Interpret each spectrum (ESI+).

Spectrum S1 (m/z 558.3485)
[523.313, 5] C25H47O11+ (loss of H2O + NH3) | [391.233, 2] | [347.207, 5] | [303.180, 8] C15H27O6+ | [259.154, 13] C13H23O5+ | [215.128, 100] C11H19O4+ | [197.117, 3] | [177.112, 1] |
[133.086, 7] C6H13O3+ | [125.096, 6] C8H13O+ | [107.086, 2] | [97.102, 6] C7H13+ | [89.060, 12] C4H9O2+ | [83.086, 2]
C25H52NO12+; most likely C25H48O12 as [M+NH4]+. No structure assigned. RT = 393 s.
Structure candidates for C25H48O12 [M+NH4]+, most likely first: 0.13 O=C(O)CCCCCCCC(=O)OCCOCCOCCOCCOCCOCCOCCOCCO (in silico); 0.09 O=C(CCCCCCCC(=O)OCCOCCOCCOCCO)OCCOCCOCCOCCO (in silico); 0.78 not listed

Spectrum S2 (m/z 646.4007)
[611.362, 2] | [347.206, 5] C17H31O7+ | [303.180, 8] C15H27O6+ | [259.154, 16] C13H23O5+ | [241.144, 2] | [215.128, 100] C11H19O4+ | [197.117, 2] | [177.112, 2] |
[133.086, 11] C6H13O3+ | [125.096, 7] C8H13O+ | [99.045, 2] | [97.102, 5] C7H13+ | [89.060, 18] C4H9O2+ | [87.044, 2]
C29H60NO14+; most likely C29H56O14 as [M+NH4]+. No structure assigned. RT = 403 s.
Structure candidates for C29H56O14 [M+NH4]+, most likely first: 0.16 O=C(O)CCCCCCCC(=O)OCCOCCOCCOCCOCCOCCOCCOCCOCCOCCO (in silico); 0.84 not listed

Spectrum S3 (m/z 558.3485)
[523.312, 5] C25H47O11+ (loss of H2O + NH3) | [391.232, 3] | [347.207, 4] | [303.181, 10] C15H27O6+ | [259.154, 12] C13H23O5+ | [215.128, 100] C11H19O4+ | [197.117, 2] | [133.086, 7] C6H13O3+ |
[125.096, 5] C8H13O+ | [107.086, 2] | [99.045, 2] | [97.102, 5] C7H13+ | [89.060, 12] C4H9O2+ | [87.045, 2]
C25H52NO12+; most likely C25H48O12 as [M+NH4]+. No structure assigned. RT = 404 s.
Structure candidates for C25H48O12 [M+NH4]+, most likely first: 0.13 O=C(O)CCCCCCCC(=O)OCCOCCOCCOCCOCCOCCOCCOCCO (in silico); 0.09 O=C(CCCCCCCC(=O)OCCOCCOCCOCCO)OCCOCCOCCOCCO (in silico); 0.78 not listed

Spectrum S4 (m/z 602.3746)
[567.337, 4] | [391.232, 2] | [347.207, 4] | [303.180, 11] C15H27O6+ | [259.154, 15] C13H23O5+ | [241.143, 2] | [215.128, 100] C11H19O4+ | [197.117, 3] |
[133.086, 10] C6H13O3+ | [125.096, 6] C8H13O+ | [107.086, 2] | [99.045, 2] | [97.102, 5] C7H13+ | [89.060, 16] C4H9O2+
C27H56NO13+; most likely C27H52O13 as [M+NH4]+. No structure assigned. RT = 398 s.
Structure candidates for C27H52O13 [M+NH4]+, most likely first: 0.15 O=C(O)CCCCCCCC(=O)OCCOCCOCCOCCOCCOCCOCCOCCOCCO (in silico); 0.07 O=C(CCCCCCCC(=O)OCCOCCOCCOCCOCCO)OCCOCCOCCOCCO (in silico); 0.78 not listed

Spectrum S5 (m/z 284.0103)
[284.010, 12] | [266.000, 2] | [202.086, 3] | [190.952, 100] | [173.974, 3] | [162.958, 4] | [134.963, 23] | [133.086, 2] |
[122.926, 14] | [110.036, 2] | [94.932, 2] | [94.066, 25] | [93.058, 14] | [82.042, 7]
No confident match or formula. RT = 406 s

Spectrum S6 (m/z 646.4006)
[611.369, 2] | [391.233, 2] | [347.205, 5] | [303.180, 11] C15H27O6+ | [259.154, 17] C13H23O5+ | [215.128, 100] C11H19O4+ | [197.117, 3] | [177.112, 2] |
[133.086, 12] C6H13O3+ | [125.097, 6] C8H13O+ | [107.086, 2] | [99.045, 2] | [97.102, 7] C7H13+ | [89.060, 16] C4H9O2+
C29H60NO14+; most likely C29H56O14 as [M+NH4]+. No structure assigned. RT = 413 s.
Structure candidates for C29H56O14 [M+NH4]+, most likely first: 0.16 O=C(O)CCCCCCCC(=O)OCCOCCOCCOCCOCCOCCOCCOCCOCCOCCO (in silico); 0.84 not listed

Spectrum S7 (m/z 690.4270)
[391.233, 2] | [347.207, 5] C17H31O7+ | [303.180, 11] C15H27O6+ | [259.154, 18] C13H23O5+ | [241.142, 2] | [215.128, 100] C11H19O4+ | [197.117, 3] | [189.112, 2] |
[177.112, 3] | [133.086, 13] C6H13O3+ | [125.096, 6] C8H13O+ | [99.044, 3] | [97.102, 6] C7H13+ | [89.060, 25] C4H9O2+
C31H64NO15+; most likely C31H60O15 as [M+NH4]+. No structure assigned. RT = 407 s.
Structure candidates for C31H60O15 [M+NH4]+, most likely first: 0.20 O=C(O)CCCCCCCC(=O)OCCOCCOCCOCCOCCOCCOCCOCCOCCOCCOCCO (in silico); 0.80 not listed

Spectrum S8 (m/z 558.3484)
[523.310, 4] C25H47O11+ (loss of H2O + NH3) | [391.233, 2] | [347.205, 4] | [303.180, 9] C15H27O6+ | [259.154, 13] C13H23O5+ | [215.128, 100] C11H19O4+ | [197.117, 2] | [189.112, 2] |
[177.113, 2] | [133.086, 8] C6H13O3+ | [125.096, 5] C8H13O+ | [99.044, 2] | [97.102, 6] C7H13+ | [89.060, 10] C4H9O2+
C25H52NO12+; most likely C25H48O12 as [M+NH4]+. No structure assigned. RT = 410 s.
Structure candidates for C25H48O12 [M+NH4]+, most likely first: 0.13 O=C(O)CCCCCCCC(=O)OCCOCCOCCOCCOCCOCCOCCOCCO (in silico); 0.09 O=C(CCCCCCCC(=O)OCCOCCOCCOCCO)OCCOCCOCCOCCO (in silico); 0.78 not listed

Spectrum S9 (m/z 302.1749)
[302.175, 62] precursor | [267.138, 12] C18H19O2+ (loss of H2O + NH3) | [261.107, 1] | [255.137, 1] | [241.123, 1] | [168.102, 4] | [159.843, 1] | [148.005, 1] |
[135.080, 100] C9H11O+ (loss of C9H13NO2) | [133.101, 1] | [125.096, 1] | [107.050, 9] C7H7O+ (loss of C11H17NO2) | [95.050, 1]
Composition C18H24NO3+; not identified further. Likely class: Benzene and substituted derivatives. RT = 365 s

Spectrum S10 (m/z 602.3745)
[567.338, 5] C27H51O12+ (loss of H2O + NH3) | [347.206, 5] | [303.180, 11] C15H27O6+ | [259.154, 14] C13H23O5+ | [215.128, 100] C11H19O4+ | [197.117, 2] | [177.112, 2] | [133.086, 8] C6H13O3+ |
[125.096, 5] C8H13O+ | [107.086, 2] | [99.044, 2] | [97.102, 5] C7H13+ | [89.060, 17] C4H9O2+ | [83.086, 2]
C27H56NO13+; most likely C27H52O13 as [M+NH4]+. No structure assigned. RT = 414 s.
Structure candidates for C27H52O13 [M+NH4]+, most likely first: 0.15 O=C(O)CCCCCCCC(=O)OCCOCCOCCOCCOCCOCCOCCOCCOCCO (in silico); 0.07 O=C(CCCCCCCC(=O)OCCOCCOCCOCCOCCO)OCCOCCOCCOCCO (in silico); 0.78 not listed

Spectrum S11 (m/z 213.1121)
[213.111, 16] precursor | [199.096, 13] C10H15O4+ (loss of CH2) | [177.127, 8] | [139.075, 100] C8H11O2+ (loss of C3H6O2) | [137.096, 9] C9H13O+ (loss of C2H4O3) | [135.117, 7] C10H15+ (loss of CH2O4) | [135.080, 13] C9H11O+ (loss of C2H6O3) | [121.101, 8] C9H13+ (loss of C2H4O4) |
[111.081, 53] C7H11O+ (loss of C4H6O3) | [107.086, 7] C8H11+ (loss of C3H6O4) | [93.070, 8] C7H9+ (loss of C4H8O4) | [84.960, 13] | [83.086, 10] C6H11+ (loss of C5H6O4) | [82.945, 7]
Composition C11H17O4+; not identified further. RT = 392 s

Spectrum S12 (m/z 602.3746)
[567.336, 4] | [391.231, 2] | [347.206, 5] | [303.181, 10] C15H27O6+ | [259.154, 14] C13H23O5+ | [241.144, 2] | [215.128, 100] C11H19O4+ | [189.112, 1] |
[133.086, 9] C6H13O3+ | [125.096, 5] C8H13O+ | [97.102, 5] C7H13+ | [89.060, 15] C4H9O2+ | [87.045, 1] | [83.086, 1]
C27H56NO13+; most likely C27H52O13 as [M+NH4]+. No structure assigned. RT = 409 s.
Structure candidates for C27H52O13 [M+NH4]+, most likely first: 0.15 O=C(O)CCCCCCCC(=O)OCCOCCOCCOCCOCCOCCOCCOCCOCCO (in silico); 0.07 O=C(CCCCCCCC(=O)OCCOCCOCCOCCOCCO)OCCOCCOCCOCCO (in silico); 0.78 not listed

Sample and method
Acquired on: Q Exactive
Study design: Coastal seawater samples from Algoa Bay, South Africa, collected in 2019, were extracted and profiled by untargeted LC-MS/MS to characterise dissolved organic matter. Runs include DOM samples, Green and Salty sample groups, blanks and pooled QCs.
Run type: blank
Project: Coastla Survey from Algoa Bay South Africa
